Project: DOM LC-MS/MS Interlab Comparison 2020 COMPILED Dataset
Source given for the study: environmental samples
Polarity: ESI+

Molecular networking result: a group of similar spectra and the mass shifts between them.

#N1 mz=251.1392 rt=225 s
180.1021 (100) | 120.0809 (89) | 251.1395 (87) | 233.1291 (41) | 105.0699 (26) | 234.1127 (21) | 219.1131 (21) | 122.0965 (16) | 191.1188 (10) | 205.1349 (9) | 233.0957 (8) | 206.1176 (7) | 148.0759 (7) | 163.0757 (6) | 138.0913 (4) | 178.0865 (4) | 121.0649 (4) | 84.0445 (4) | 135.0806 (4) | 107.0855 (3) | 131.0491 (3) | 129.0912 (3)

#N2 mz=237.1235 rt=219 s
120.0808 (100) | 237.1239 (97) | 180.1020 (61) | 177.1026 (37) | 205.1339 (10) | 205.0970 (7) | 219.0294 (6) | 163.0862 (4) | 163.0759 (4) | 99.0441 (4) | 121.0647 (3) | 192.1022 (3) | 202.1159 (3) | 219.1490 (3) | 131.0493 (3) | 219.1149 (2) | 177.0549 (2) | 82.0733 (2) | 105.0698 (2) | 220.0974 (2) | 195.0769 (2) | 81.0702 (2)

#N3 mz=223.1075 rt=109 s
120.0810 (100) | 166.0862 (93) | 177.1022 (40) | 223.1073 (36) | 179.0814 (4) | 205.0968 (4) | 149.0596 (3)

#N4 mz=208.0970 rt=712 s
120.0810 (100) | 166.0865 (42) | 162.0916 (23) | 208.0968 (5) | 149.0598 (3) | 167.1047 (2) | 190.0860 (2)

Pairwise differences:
N4 to N3: +15.0105, +HN
N3 to N2: +14.0160, +CH2
N2 to N1: +14.0157, +CH2

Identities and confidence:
N3: Glycyl-L-phenylalanine, C11H14N2O3, [M+H]+, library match (level 2). SMILES NCC(=O)NC(Cc1ccccc1)C(=O)O. Compound class: Organic acids and derivatives / Carboxylic acids and derivatives.
N4: Level 2: N-acetylphenylalanine | C11H13NO3 | [M+H]+ | CC(=O)NC(Cc1ccccc1)C(=O)O. Compound class: Organic acids and derivatives / Carboxylic acids and derivatives.
N2: Ion formula C12H17N2O3+; adduct and structure open. Likely class: Carboxylic acids and derivatives. Estimated probability 1.00.
N1: Ion formula C13H19N2O3+; adduct and structure open.
